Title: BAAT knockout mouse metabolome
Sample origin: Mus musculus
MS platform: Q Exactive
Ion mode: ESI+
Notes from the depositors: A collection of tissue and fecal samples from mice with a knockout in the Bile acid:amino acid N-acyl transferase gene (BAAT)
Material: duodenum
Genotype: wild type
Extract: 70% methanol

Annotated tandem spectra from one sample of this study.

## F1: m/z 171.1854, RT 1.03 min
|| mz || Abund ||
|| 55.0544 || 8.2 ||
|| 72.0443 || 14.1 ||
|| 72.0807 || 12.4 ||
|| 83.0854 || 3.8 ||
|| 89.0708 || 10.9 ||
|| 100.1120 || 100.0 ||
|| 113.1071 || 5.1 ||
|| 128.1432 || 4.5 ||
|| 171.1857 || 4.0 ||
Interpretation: Likely formula C10H22N2 ([M+H]+, ion C10H23N2+). Confidence 0.90.
Annotated peaks: 55.0544 = C4H7+; 72.0807 = C4H10N+; 100.1120 = C6H14N+; 113.1071 = C6H13N2+; 128.1432 = C8H18N+; 171.1857 = C10H23N2+ (precursor)

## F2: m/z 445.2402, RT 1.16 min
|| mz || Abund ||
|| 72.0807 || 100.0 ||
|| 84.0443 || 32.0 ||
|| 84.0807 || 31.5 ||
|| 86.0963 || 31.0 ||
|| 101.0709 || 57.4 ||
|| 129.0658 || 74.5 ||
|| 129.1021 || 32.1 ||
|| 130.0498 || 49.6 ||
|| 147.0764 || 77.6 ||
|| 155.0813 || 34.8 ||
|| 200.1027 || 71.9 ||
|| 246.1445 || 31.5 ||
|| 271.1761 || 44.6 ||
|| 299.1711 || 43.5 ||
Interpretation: Likely formula C18H32N6O7 ([M+H]+, ion C18H33N6O7+). Confidence 0.98.
Annotated peaks: 72.0807 = C4H10N+; 84.0443 = C4H6NO+; 84.0807 = C5H10N+; 86.0963 = C5H12N+; 101.0709 = C4H9N2O+; 129.0658 = C5H9N2O2+; 129.1021 = C6H13N2O+; 130.0498 = C5H8NO3+; 147.0764 = C5H11N2O3+; 155.0813 = C7H11N2O2+; 200.1027 = C8H14N3O3+; 246.1445 = C10H20N3O4+; 271.1761 = C12H23N4O3+; 299.1711 = C13H23N4O4+

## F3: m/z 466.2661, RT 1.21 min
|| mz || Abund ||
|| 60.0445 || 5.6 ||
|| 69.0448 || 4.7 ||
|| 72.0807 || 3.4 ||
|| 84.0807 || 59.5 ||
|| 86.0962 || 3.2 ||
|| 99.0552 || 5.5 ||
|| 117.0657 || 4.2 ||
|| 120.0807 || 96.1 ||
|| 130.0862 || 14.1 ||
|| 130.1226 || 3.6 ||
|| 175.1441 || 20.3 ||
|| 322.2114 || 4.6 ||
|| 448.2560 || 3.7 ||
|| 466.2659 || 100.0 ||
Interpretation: Likely formula C22H35N5O6 ([M+H]+, ion C22H36N5O6+). Confidence 0.91.
Ranked candidates for C22H35N5O6 [M+H]+: CN(C)CCCCC(NC(=O)C(Cc1ccccc1)NC(=O)C(CO)NC(=O)CN)C(=O)O (in silico) 0.22; none of these 0.78
Annotated peaks: 60.0445 = C2H6NO+; 69.0448 = C3H5N2+; 84.0807 = C5H10N+; 99.0552 = C4H7N2O+; 117.0657 = C4H9N2O2+; 120.0807 = C8H10N+; 130.0862 = C6H12NO2+; 175.1441 = C8H19N2O2+; 322.2114 = C17H28N3O3+; 466.2659 = C22H36N5O6+ (precursor)

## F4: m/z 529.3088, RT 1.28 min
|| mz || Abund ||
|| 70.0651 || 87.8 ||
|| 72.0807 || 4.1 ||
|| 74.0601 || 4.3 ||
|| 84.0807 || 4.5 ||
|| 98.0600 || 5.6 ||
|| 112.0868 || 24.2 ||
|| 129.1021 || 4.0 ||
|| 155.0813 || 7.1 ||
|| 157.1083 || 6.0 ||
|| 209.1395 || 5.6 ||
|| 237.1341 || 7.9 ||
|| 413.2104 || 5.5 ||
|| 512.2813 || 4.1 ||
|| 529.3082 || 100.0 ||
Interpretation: Likely formula C22H40N8O7 ([M+H]+, ion C22H41N8O7+). Class: Polypeptides. Confidence 0.97.
Ranked candidates for C22H40N8O7 [M+H]+: CC(C)C(NC(=O)C(NC(=O)CNC(=O)C1CCCN1C(=O)C(N)CCCNC(=N)N)C(C)O)C(=O)O (in silico) 0.11; none of these 0.89
Annotated peaks: 70.0651 = C4H8N+; 72.0807 = C4H10N+; 74.0601 = C3H8NO+; 84.0807 = C5H10N+; 98.0600 = C5H8NO+; 112.0868 = C5H10N3+; 129.1021 = C6H13N2O+; 155.0813 = C7H11N2O2+; 157.1083 = C6H13N4O+; 209.1395 = C10H17N4O+; 237.1341 = C11H17N4O2+; 512.2813 = C22H38N7O7+; 529.3082 = C22H41N8O7+ (precursor)

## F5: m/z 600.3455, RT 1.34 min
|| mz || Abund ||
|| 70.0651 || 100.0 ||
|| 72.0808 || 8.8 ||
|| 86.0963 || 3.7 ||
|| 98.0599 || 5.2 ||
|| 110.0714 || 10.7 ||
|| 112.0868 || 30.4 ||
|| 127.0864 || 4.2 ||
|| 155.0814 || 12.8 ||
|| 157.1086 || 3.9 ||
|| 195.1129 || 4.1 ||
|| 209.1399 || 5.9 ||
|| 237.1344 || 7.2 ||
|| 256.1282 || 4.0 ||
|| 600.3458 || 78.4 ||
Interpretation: Composition C25H46N9O8+; not identified further. Class: Polypeptides. Confidence 0.90.
Annotated peaks: 70.0651 = C4H8N+; 72.0808 = C4H10N+; 98.0599 = C5H8NO+; 110.0714 = C5H8N3+; 112.0868 = C5H10N3+; 127.0864 = C6H11N2O+; 155.0814 = C7H11N2O2+; 195.1129 = C10H15N2O2+; 209.1399 = C10H17N4O+; 237.1344 = C11H17N4O2+; 600.3458 = C25H46N9O8+ (precursor)
